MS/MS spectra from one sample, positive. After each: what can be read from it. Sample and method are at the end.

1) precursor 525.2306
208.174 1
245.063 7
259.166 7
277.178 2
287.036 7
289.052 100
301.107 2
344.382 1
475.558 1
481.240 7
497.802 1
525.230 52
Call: C24H38NaO11+; most likely C24H38O11 as [M+Na]+. No structure assigned. (p = 0.95). Elutes at 5.3 min.
Annotated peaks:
  525.230 C24H38NaO11+ (precursor)
  481.240 C23H38NaO9+ loss of CO2
  289.052 C9H14NaO9+
  259.166 C15H24NaO2+
  245.063 C8H14NaO7+

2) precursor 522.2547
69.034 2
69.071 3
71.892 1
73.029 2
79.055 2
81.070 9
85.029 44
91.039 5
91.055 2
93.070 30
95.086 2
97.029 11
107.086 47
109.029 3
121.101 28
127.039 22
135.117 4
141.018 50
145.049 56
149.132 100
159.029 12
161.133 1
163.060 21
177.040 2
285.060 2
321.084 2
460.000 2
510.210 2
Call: C23H40NO12+; most likely C23H36O12 as [M+NH4]+. No structure assigned. (p = 1.00). Elutes at 5.4 min.
Annotated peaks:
  163.060 C6H11O5+
  159.029 C6H7O5+
  149.132 C11H17+
  145.049 C6H9O4+
  141.018 C6H5O4+
  135.117 C10H15+
  127.039 C6H7O3+
  121.101 C9H13+
  107.086 C8H11+
  97.029 C5H5O2+
  93.070 C7H9+
  91.039 C3H7O3+
  85.029 C4H5O2+
  81.070 C6H9+

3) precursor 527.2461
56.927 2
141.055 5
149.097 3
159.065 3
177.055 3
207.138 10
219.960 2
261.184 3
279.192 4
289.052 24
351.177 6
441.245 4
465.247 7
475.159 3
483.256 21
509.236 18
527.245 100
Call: Ion formula C24H40NaO11+; adduct and structure open. (p = 0.93). Elutes at 5.4 min.
Annotated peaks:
  527.245 C24H40NaO11+ (precursor)
  509.236 C24H38NaO10+ loss of H2O
  483.256 C23H40NaO9+ loss of CO2
  465.247 C23H38NaO8+ loss of CH2O3
  441.245 C21H38NaO8+ loss of C3H2O3
  351.177 C17H28NaO6+
  289.052 C9H14NaO9+
  261.184 C15H26NaO2+
  207.138 C13H19O2+
  177.055 C10H9O3+
  159.065 C7H11O4+
  149.097 C10H13O+
  141.055 C7H9O3+

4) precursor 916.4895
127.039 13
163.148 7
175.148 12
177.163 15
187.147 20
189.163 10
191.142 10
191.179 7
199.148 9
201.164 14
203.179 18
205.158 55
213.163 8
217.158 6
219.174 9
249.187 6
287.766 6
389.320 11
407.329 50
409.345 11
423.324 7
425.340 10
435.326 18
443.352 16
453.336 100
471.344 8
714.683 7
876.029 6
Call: C45H74NO18+; most likely C45H70O18 as [M+NH4]+. No structure assigned. (p = 0.97). Elutes at 5.4 min.
Annotated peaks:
  453.336 C30H45O3+
  443.352 C29H47O3+
  435.326 C30H43O2+
  425.340 C29H45O2+
  423.324 C29H43O2+
  407.329 C29H43O+
  389.320 C29H41+
  219.174 C15H23O+
  217.158 C15H21O+
  213.163 C16H21+
  205.158 C14H21O+
  203.179 C15H23+
  201.164 C15H21+
  199.148 C15H19+
  191.179 C14H23+
  191.142 C13H19O+
  189.163 C14H21+
  187.147 C14H19+
  177.163 C13H21+
  175.148 C13H19+
  163.148 C12H19+
  127.039 C6H7O3+

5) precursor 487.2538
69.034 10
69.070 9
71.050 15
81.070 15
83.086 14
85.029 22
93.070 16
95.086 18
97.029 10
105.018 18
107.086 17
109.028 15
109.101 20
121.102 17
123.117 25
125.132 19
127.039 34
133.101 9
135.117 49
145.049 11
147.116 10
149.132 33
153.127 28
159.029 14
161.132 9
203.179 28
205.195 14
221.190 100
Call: Ion formula C24H39O10+; adduct and structure open. (p = 0.94). Elutes at 5.5 min.
Annotated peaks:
  221.190 C15H25O+
  205.195 C15H25+
  203.179 C15H23+
  161.132 C12H17+
  159.029 C6H7O5+
  153.127 C10H17O+
  149.132 C11H17+
  147.116 C11H15+
  145.049 C6H9O4+
  135.117 C10H15+
  133.101 C10H13+
  127.039 C6H7O3+
  125.132 C9H17+
  123.117 C9H15+
  121.102 C9H13+
  109.101 C8H13+
  109.028 C6H5O2+
  107.086 C8H11+
  105.018 C3H5O4+
  97.029 C5H5O2+
  95.086 C7H11+
  93.070 C7H9+
  85.029 C4H5O2+
  83.086 C6H11+
  81.070 C6H9+
  71.050 C4H7O+
  69.070 C5H9+
  69.034 C4H5O+

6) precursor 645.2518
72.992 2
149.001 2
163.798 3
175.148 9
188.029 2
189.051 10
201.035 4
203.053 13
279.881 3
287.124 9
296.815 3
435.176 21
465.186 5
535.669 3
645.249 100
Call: Ion formula C31H42NaO13+; adduct and structure open. (p = 0.93). Elutes at 5.8 min.
Annotated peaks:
  645.249 C31H42NaO13+ (precursor)
  435.176 C24H28NaO6+
  287.124 C15H20NaO4+
  203.053 C6H12NaO6+
  175.148 C13H19+
  72.992 C2HO3+

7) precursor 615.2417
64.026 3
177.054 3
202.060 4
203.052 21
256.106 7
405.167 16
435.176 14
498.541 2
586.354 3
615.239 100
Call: C30H40NaO12+; most likely C30H40O12 as [M+Na]+. No structure assigned. (p = 0.98). Elutes at 5.8 min.
Annotated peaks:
  615.239 C30H40NaO12+ (precursor)
  405.167 C23H26NaO5+
  256.106 C14H17NaO3+•
  203.052 C6H12NaO6+
  202.060 C10H11NaO3+•
  177.054 C10H9O3+

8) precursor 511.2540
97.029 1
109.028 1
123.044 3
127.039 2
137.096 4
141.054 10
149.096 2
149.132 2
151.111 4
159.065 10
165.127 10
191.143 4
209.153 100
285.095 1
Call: Ion formula C26H39O10+; adduct and structure open. (p = 0.95). Elutes at 5.9 min.
Annotated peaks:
  209.153 C13H21O2+
  165.127 C11H17O+
  159.065 C7H11O4+
  151.111 C10H15O+
  141.054 C7H9O3+

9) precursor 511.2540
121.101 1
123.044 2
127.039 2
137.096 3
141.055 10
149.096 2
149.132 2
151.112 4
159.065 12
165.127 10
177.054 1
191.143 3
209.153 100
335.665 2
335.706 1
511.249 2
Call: Ion formula C26H39O10+; adduct and structure open. (p = 0.95). Elutes at 5.9 min.
Annotated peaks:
  511.249 C26H39O10+ (precursor)
  209.153 C13H21O2+
  165.127 C11H17O+
  159.065 C7H11O4+
  141.055 C7H9O3+

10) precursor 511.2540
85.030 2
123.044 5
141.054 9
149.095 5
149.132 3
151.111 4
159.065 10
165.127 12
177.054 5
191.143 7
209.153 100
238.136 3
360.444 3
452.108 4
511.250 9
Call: Ion formula C26H39O10+; adduct and structure open. (p = 0.95). Elutes at 5.9 min.
Annotated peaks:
  511.250 C26H39O10+ (precursor)
  209.153 C13H21O2+
  191.143 C13H19O+
  177.054 C10H9O3+
  165.127 C11H17O+
  159.065 C7H11O4+
  141.054 C7H9O3+
  123.044 C7H7O2+

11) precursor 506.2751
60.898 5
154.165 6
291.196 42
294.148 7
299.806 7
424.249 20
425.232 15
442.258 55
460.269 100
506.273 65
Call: Tentative composition C27H40NO8+. (p = 0.69). Elutes at 5.9 min.
Annotated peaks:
  506.273 C27H40NO8+ (precursor)
  460.269 C26H38NO6+ loss of CH2O2
  442.258 C26H36NO5+ loss of CH2O2 + H2O
  425.232 C26H33O5+ loss of CH7NO3
  424.249 C26H34NO4+ loss of CH6O4
  291.196 C18H27O3+

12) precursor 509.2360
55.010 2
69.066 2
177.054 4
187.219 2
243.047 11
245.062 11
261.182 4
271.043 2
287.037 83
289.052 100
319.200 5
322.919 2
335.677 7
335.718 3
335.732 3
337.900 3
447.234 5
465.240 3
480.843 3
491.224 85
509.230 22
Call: C24H38NaO10+; most likely C24H38O10 as [M+Na]+. No structure assigned. (p = 0.97). Elutes at 5.9 min.
Annotated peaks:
  491.224 C24H36NaO9+ loss of H2O
  447.234 C23H36NaO7+ loss of CH2O3
  289.052 C9H14NaO9+
  287.037 C9H12NaO9+
  261.182 C15H26NaO2+
  243.047 C8H12NaO7+

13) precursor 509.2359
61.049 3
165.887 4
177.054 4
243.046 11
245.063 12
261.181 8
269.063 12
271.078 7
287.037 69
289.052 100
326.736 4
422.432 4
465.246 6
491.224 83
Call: C24H38NaO10+; most likely C24H38O10 as [M+Na]+. No structure assigned. (p = 0.97). Elutes at 5.9 min.
Annotated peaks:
  491.224 C24H36NaO9+ loss of H2O
  465.246 C23H38NaO8+ loss of CO2
  289.052 C9H14NaO9+
  287.037 C9H12NaO9+
  271.078 C10H16NaO7+
  269.063 C10H14NaO7+
  245.063 C8H14NaO7+

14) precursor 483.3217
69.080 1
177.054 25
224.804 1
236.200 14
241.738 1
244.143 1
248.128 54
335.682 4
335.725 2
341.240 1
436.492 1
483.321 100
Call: Ion formula C29H43N2O4+; adduct and structure open. (p = 0.93). Elutes at 5.9 min.
Annotated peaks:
  483.321 C29H43N2O4+ (precursor)
  248.128 C14H18NO3+
  236.200 C15H26NO+
  177.054 C10H9O3+

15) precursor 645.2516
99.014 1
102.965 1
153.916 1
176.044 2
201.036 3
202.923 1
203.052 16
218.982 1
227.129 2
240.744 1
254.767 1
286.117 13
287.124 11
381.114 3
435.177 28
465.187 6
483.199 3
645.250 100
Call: C31H42NaO13+; most likely C31H42O13 as [M+Na]+. No structure assigned. (p = 0.95). Elutes at 6.0 min.
Annotated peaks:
  645.250 C31H42NaO13+ (precursor)
  483.199 C25H32NaO8+
  465.187 C25H30NaO7+
  435.177 C24H28NaO6+
  381.114 C16H22NaO9+
  286.117 C15H19NaO4+•
  203.052 C6H12NaO6+
  201.036 C6H10NaO6+

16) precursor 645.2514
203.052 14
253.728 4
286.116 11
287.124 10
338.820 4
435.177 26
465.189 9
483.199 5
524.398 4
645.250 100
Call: C31H42NaO13+; most likely C31H42O13 as [M+Na]+. No structure assigned. (p = 0.94). Elutes at 6.0 min.
Annotated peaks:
  645.250 C31H42NaO13+ (precursor)
  483.199 C25H32NaO8+
  465.189 C25H30NaO7+
  435.177 C24H28NaO6+
  203.052 C6H12NaO6+

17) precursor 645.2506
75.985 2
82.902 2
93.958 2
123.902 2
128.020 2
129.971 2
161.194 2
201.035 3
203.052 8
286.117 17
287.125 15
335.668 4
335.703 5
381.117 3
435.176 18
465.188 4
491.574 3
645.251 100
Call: C31H42NaO13+; most likely C31H42O13 as [M+Na]+. No structure assigned. (p = 0.92). Elutes at 6.1 min.
Annotated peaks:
  645.251 C31H42NaO13+ (precursor)
  465.188 C25H30NaO7+
  435.176 C24H28NaO6+
  287.125 C15H20NaO4+
  286.117 C15H19NaO4+•
  203.052 C6H12NaO6+

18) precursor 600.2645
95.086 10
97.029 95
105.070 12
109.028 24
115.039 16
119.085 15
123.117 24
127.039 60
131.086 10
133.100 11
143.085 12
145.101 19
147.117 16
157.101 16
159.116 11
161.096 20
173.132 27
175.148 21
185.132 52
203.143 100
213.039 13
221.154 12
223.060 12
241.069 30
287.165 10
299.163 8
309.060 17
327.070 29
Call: C28H42NO13+; most likely C28H38O13 as [M+NH4]+. No structure assigned. (p = 0.96). Elutes at 6.2 min.
Annotated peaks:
  327.070 C14H15O9+
  309.060 C14H13O8+
  299.163 C19H23O3+
  287.165 C18H23O3+
  223.060 C11H11O5+
  221.154 C14H21O2+
  213.039 C9H9O6+
  203.143 C14H19O+
  185.132 C14H17+
  175.148 C13H19+
  173.132 C13H17+
  161.096 C11H13O+
  159.116 C12H15+
  157.101 C12H13+
  147.117 C11H15+
  145.101 C11H13+
  143.085 C11H11+
  133.100 C10H13+
  131.086 C10H11+
  127.039 C6H7O3+
  123.117 C9H15+
  119.085 C9H11+
  115.039 C5H7O3+
  109.028 C6H5O2+
  105.070 C8H9+
  97.029 C5H5O2+
  95.086 C7H11+

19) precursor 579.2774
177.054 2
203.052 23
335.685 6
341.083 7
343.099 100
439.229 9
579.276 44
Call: C28H44NaO11+; most likely C28H44O11 as [M+Na]+. No structure assigned. (p = 0.93). Elutes at 6.2 min.
Annotated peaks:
  579.276 C28H44NaO11+ (precursor)
  439.229 C21H36NaO8+
  343.099 C13H20NaO9+
  341.083 C13H18NaO9+
  203.052 C6H12NaO6+

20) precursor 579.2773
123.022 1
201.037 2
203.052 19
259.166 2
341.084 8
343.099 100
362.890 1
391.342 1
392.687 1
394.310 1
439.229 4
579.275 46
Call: C28H44NaO11+; most likely C28H44O11 as [M+Na]+. No structure assigned. (p = 0.93). Elutes at 6.2 min.
Annotated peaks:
  579.275 C28H44NaO11+ (precursor)
  343.099 C13H20NaO9+
  341.084 C13H18NaO9+
  203.052 C6H12NaO6+

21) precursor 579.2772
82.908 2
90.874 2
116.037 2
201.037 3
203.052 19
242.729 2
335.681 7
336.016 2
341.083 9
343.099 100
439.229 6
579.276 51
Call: C28H44NaO11+; most likely C28H44O11 as [M+Na]+. No structure assigned. (p = 0.92). Elutes at 6.2 min.
Annotated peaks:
  579.276 C28H44NaO11+ (precursor)
  439.229 C21H36NaO8+
  343.099 C13H20NaO9+
  341.083 C13H18NaO9+
  203.052 C6H12NaO6+

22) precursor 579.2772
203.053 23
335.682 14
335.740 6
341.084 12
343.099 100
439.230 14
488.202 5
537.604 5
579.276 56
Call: C28H44NaO11+; most likely C28H44O11 as [M+Na]+. No structure assigned. (p = 0.92). Elutes at 6.3 min.
Annotated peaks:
  579.276 C28H44NaO11+ (precursor)
  439.230 C21H36NaO8+
  343.099 C13H20NaO9+
  341.084 C13H18NaO9+
  203.053 C6H12NaO6+

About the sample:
Organism or sample type: Celtis occidentalis
Mass spectrometer: Orbitrap Fusion
Study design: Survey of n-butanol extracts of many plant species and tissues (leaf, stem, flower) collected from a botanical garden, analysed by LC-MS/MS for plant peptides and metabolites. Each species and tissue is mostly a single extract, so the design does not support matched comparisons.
Material: stem
Setting: botanical garden, adult live plants
Title: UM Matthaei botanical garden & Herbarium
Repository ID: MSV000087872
